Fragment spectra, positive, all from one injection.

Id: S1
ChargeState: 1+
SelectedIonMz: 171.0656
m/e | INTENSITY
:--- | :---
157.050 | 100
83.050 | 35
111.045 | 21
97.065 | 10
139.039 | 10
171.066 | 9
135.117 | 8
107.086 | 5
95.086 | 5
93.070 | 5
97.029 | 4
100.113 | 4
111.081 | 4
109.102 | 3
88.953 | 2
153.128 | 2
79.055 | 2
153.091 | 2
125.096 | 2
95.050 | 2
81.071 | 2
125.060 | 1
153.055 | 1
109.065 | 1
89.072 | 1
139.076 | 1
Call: Likely formula C8H10O4 ([M+H]+, ion C8H11O4+). It comes off at 173 s.
Annotated peaks: 83.050 C5H7O+ loss of C3H4O3 | 93.070 C7H9+ loss of CH2O4 | 97.029 C5H5O2+ loss of C3H6O2 | 97.065 C6H9O+ loss of C2H2O3 | 111.045 C6H7O2+ loss of C2H4O2 | 139.039 C7H7O3+ loss of CH4O | 157.050 C7H9O4+ loss of CH2 | 171.066 precursor

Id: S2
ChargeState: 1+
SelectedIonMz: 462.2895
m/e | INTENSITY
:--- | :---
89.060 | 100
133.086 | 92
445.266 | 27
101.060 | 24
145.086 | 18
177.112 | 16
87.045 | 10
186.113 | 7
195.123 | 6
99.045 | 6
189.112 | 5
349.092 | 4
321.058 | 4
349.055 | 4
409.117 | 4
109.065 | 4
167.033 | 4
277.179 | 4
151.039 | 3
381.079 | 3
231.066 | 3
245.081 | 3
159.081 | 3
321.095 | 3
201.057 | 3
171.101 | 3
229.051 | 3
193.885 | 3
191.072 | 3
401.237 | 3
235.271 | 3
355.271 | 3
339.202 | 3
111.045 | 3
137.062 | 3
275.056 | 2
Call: Likely formula C19H40O11 ([M+NH4]+, ion C19H44NO11+). It comes off at 176 s.
Annotated peaks: 87.045 C4H7O2+ | 89.060 C4H9O2+ | 99.045 C5H7O2+ | 101.060 C5H9O2+ | 133.086 C6H13O3+ | 145.086 C7H13O3+ | 177.112 C8H17O4+ | 186.113 C9H16NO3+ | 189.112 C9H17O4+ | 195.123 C8H19O5+ | 445.266 C19H41O11+ loss of NH3
Candidates for C19H40O11 [M+NH4]+, with the chance of each: 6% OCCOCCOCCOCCOCC(O)COCCOCCOCCOCCO (in silico) | 5% OCCOCCOCCOCCOCCOCC(O)COCCOCCOCCO (in silico) | 89% none of these

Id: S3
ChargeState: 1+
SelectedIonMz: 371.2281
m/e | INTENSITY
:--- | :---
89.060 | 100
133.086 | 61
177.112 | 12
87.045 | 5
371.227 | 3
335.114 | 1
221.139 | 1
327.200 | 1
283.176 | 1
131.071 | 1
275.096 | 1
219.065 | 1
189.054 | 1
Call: Ion formula C16H35O9+; adduct and structure open. Likely class: Organooxygen compounds. It comes off at 177 s.
Annotated peaks: 87.045 C4H7O2+ | 89.060 C4H9O2+ | 133.086 C6H13O3+ | 177.112 C8H17O4+ | 371.227 precursor

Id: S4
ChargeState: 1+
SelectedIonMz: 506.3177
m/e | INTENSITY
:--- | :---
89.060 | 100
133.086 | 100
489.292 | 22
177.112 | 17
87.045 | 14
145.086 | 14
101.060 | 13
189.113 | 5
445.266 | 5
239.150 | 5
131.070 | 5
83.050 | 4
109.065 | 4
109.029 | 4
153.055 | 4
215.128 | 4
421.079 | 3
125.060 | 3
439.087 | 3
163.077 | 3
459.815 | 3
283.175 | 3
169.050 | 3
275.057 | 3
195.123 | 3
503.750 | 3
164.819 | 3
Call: Likely formula C21H44O12 ([M+NH4]+, ion C21H48NO12+). It comes off at 181 s.
Annotated peaks: 83.050 C5H7O+ | 87.045 C4H7O2+ | 89.060 C4H9O2+ | 101.060 C5H9O2+ | 131.070 C6H11O3+ | 133.086 C6H13O3+ | 145.086 C7H13O3+ | 177.112 C8H17O4+ | 189.113 C9H17O4+ | 239.150 C10H23O6+ | 445.266 C19H41O11+ loss of C2H7NO | 489.292 C21H45O12+ loss of NH3
Candidates for C21H44O12 [M+NH4]+, with the chance of each: 6% OCCOCCOCCOCCOCCOCC(O)COCCOCCOCCOCCO (in silico) | 6% OCCOCCOCCOCCOCCOCCOCC(O)COCCOCCOCCO (in silico) | 88% none of these

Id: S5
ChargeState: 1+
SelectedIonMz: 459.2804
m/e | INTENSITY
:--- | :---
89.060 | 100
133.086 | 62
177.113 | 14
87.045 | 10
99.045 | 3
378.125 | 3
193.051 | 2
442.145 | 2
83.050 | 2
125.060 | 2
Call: C20H42O11, seen as [M+H]+; assigned to decaethylene glycol, OCCOCCOCCOCCOCCOCCOCCOCCOCCOCCO. Likely class: Organooxygen compounds. It comes off at 187 s.
Annotated peaks: 87.045 C4H7O2+ | 89.060 C4H9O2+ (piece *CCOCCO) | 133.086 C6H13O3+ (piece *CCOCCOCCO) | 177.113 C8H17O4+ (piece *CCOCCOCCOCCO)
Candidates for C20H42O11 [M+H]+, with the chance of each: 91% decaethylene glycol, OCCOCCOCCOCCOCCOCCOCCOCCOCCOCCO | 9% none of these

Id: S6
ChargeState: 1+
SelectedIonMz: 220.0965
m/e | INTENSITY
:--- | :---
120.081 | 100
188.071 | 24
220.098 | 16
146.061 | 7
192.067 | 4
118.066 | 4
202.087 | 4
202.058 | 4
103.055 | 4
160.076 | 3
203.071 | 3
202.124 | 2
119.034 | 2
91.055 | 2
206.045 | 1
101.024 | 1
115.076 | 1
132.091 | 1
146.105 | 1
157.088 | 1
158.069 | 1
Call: Ion formula C12H14NO3+; adduct and structure open. It comes off at 197 s.
Annotated peaks: 120.081 C8H10N+ | 146.061 C9H8NO+ loss of C3H6O2 | 188.071 C11H10NO2+ loss of CH4O | 192.067 C10H10NO3+ loss of C2H4 | 220.098 precursor

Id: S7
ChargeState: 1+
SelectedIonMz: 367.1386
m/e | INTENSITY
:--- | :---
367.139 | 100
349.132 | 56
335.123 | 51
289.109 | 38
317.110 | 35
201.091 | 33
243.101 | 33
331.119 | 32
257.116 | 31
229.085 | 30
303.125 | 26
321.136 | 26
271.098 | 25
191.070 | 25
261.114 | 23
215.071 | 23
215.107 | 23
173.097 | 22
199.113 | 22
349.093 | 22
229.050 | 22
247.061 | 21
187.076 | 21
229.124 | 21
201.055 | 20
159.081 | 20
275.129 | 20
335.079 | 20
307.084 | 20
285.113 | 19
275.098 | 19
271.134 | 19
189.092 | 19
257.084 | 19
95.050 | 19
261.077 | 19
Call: Likely formula C18H22O8 ([M+H]+, ion C18H23O8+). It comes off at 200 s.
Annotated peaks: 95.050 C6H7O+ | 159.081 C11H11O+ | 173.097 C12H13O+ | 187.076 C12H11O2+ | 189.092 C12H13O2+ | 191.070 C11H11O3+ | 199.113 C14H15O+ | 201.055 C12H9O3+ | 201.091 C13H13O2+ | 215.071 C13H11O3+ | 215.107 C14H15O2+ | 229.124 C15H17O2+ | 243.101 C15H15O3+ | 247.061 C13H11O5+ | 261.077 C14H13O5+ | 261.114 C15H17O4+ | 271.098 C16H15O4+ loss of C2H8O4 | 271.134 C17H19O3+ loss of CH4O5 | 275.129 C16H19O4+ loss of C2H4O4 | 285.113 C17H17O4+ loss of CH6O4 | 289.109 C16H17O5+ loss of C2H6O3 | 303.125 C17H19O5+ loss of CH2O2 + H2O | 307.084 C15H15O7+ loss of C3H8O | 321.136 C17H21O6+ loss of CH2O2 | 331.119 C18H19O6+ loss of 2 H2O | 349.132 C18H21O7+ loss of H2O | 367.139 precursor

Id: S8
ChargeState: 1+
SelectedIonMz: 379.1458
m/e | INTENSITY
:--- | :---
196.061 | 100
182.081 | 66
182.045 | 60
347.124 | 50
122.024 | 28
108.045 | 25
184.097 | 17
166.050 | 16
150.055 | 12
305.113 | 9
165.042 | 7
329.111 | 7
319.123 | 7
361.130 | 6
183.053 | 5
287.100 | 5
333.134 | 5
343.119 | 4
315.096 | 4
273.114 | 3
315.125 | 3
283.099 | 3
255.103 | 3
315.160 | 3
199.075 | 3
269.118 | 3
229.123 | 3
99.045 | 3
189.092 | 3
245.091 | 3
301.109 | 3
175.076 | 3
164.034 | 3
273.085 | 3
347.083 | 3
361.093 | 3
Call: Not annotated. It comes off at 202 s.

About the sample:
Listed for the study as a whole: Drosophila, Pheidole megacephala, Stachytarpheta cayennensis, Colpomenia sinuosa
Instrument: Q Exactive
Preparation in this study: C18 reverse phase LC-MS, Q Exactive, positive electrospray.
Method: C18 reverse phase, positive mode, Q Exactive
Extract: methanol (100%)
Latitude and longitude as deposited: 21.62 N, 158.02 W
Material: seawater dissolved organic matter
Study: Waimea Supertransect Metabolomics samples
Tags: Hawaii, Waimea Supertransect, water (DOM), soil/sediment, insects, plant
